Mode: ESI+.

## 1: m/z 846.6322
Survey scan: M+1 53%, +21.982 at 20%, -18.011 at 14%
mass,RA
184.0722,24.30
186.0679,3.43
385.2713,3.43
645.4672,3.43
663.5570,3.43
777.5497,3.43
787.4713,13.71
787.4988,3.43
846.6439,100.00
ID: Lipid: PC O-42:7 (C50H88NO7P, [M+H]+). Only the total of carbons and double bonds is known. RT = 2.3 min

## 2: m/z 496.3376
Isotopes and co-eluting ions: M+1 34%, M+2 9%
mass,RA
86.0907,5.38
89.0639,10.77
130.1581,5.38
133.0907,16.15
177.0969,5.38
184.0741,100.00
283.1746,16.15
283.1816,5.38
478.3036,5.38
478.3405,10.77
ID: Composition C24H51NO7P+; not identified further. Likely class: Glycerophospholipids. (p = 1.00). RT = 2.3 min

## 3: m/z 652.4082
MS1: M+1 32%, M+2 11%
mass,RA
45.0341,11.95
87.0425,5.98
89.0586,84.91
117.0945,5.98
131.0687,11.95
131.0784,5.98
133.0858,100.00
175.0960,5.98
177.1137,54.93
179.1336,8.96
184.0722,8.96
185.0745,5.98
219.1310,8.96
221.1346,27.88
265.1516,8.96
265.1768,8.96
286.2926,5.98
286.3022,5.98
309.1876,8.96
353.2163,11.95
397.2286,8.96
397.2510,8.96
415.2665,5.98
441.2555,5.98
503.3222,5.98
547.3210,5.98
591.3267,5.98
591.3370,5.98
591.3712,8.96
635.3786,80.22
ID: Fragments: 133.0858 C6H13O3+, 89.0586 C4H9O2+. Composition C28H62NO15+; not identified further. Likely class: Organooxygen compounds. (p = 1.00). RT = 2.3 min

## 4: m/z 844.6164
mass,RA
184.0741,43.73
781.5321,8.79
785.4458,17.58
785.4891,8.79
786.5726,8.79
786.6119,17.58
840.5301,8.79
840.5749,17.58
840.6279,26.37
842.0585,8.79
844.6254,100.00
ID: [M+H]+ of PC O-42:8, C50H86NO7P (rule-based lipid annotation). Sum composition; the individual chains are not resolved. RT = 2.3 min

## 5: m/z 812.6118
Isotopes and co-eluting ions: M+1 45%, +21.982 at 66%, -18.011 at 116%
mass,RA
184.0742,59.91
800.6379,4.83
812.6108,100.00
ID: Fragments are those of a phosphatidylcholine. Mass fits PC 38:3, C46H86NO8P, as [M+H]+. RT = 2.4 min

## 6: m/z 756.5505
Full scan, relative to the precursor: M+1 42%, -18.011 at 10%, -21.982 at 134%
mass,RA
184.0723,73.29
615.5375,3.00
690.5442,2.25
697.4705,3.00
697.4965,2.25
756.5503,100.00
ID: C42H79NO8P+; most likely C42H78NO8P as [M+H]+. No structure assigned. Likely class: Glycerophospholipids. (p = 0.94). RT = 2.4 min

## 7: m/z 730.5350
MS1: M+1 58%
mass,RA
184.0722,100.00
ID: Composition C40H77NO8P+; not identified further. Likely class: Glycerophospholipids. (p = 1.00). RT = 2.4 min

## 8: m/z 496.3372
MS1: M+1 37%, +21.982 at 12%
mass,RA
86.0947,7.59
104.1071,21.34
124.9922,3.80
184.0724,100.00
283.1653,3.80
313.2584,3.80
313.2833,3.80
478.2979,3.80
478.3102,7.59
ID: Main product ions: 184.0724 C5H15NO4P+, 104.1071 C5H14NO+. [M+H]+ of LPC 16:0, C24H50NO7P (rule-based lipid annotation). The spectrum gives chain length, not branching or attachment site. RT = 2.4 min

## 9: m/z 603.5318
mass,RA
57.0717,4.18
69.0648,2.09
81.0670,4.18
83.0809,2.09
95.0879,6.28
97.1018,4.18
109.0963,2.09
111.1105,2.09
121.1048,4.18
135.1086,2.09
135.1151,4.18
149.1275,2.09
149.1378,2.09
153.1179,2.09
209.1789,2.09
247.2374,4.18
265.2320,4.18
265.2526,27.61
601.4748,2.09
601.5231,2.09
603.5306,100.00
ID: Composition C39H71O4+; not identified further. Likely class: Glycerolipids. (p = 0.91). RT = 2.4 min

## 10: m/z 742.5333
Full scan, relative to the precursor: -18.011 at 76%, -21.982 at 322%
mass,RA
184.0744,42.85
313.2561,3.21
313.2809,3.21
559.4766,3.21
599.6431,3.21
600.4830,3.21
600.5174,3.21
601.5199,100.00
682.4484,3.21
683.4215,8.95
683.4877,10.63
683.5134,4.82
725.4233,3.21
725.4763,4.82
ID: Composition C41H77NO8P+; not identified further. Likely class: Glycerophospholipids. (p = 0.95). RT = 2.4 min

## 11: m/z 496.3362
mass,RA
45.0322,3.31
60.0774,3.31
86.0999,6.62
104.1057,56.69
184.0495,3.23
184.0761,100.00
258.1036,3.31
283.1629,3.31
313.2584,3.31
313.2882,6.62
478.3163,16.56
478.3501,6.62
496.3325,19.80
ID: Fragments: 313.2882 C23H37+, 184.0761 C12H10NO+, 104.1057 C5H14NO+. Composition C24H51NO7P+; not identified further. Likely class: Glycerophospholipids. (p = 1.00). RT = 2.5 min

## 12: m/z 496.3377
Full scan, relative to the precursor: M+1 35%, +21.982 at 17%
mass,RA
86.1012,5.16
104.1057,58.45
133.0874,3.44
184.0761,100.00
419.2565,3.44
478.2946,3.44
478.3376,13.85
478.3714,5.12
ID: Characteristic ions: 104.1057 choline. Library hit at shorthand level: LPC 16:0 | C24H51NO7P | [M]+. Belongs to lysophosphatidylcholine. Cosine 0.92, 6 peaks. RT = 2.5 min

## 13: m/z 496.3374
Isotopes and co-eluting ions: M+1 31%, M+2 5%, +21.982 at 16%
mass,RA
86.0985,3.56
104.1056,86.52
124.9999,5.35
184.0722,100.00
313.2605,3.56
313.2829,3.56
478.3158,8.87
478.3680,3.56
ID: Peaks explained: 184.0722 C5H15NO4P+, 124.9999 C2H6O4P+, 104.1056 C5H14NO+. [M+H]+ of LPC 16:0, C24H50NO7P (rule-based lipid annotation). RT = 2.5 min

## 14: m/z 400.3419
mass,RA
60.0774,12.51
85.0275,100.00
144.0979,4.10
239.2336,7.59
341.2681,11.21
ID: Fragments: 341.2681 C20H37O4+, 85.0275 C4H5O2+. Composition C23H46NO4+; not identified further. Likely class: Fatty Acyls. (p = 1.00). RT = 2.7 min

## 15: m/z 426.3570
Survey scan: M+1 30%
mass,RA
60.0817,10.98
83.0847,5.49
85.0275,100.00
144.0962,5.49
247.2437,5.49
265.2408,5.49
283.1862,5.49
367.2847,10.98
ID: Level 3: CAR 18:1 | C25H47NO4 | [M+H]+. The chain is known only by its carbons and double bonds. RT = 2.7 min

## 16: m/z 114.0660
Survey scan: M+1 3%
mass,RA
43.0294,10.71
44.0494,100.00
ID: Composition C4H8N3O+; not identified further. Possibly formed in the source. (p = 1.00). RT = 2.7 min

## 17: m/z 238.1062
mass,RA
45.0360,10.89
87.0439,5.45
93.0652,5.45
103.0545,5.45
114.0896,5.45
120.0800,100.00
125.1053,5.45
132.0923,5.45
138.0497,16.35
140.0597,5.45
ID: C12H16NO4+; most likely C12H15NO4 as [M+H]+. No structure assigned. Likely class: Carboxylic acids and derivatives. (p = 0.94). RT = 2.7 min

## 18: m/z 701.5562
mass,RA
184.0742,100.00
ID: Fragments are those of a sphingomyelin. Mass fits SM 34:2;O2, C39H77N2O6P, as [M+H]+. RT = 2.7 min

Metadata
Species: Homo sapiens
Instrument: ABI Sciex 6600 TripleTOF
Sample: material: Cultured cells; strain: PLC/PRF/5 (PLC) hepatocellular carcinoma cell line; genotype: wild type; chromatography: HILIC; ACQUITY UPLC BEH Amide (100 x 2.1mm,1.7um)
Title: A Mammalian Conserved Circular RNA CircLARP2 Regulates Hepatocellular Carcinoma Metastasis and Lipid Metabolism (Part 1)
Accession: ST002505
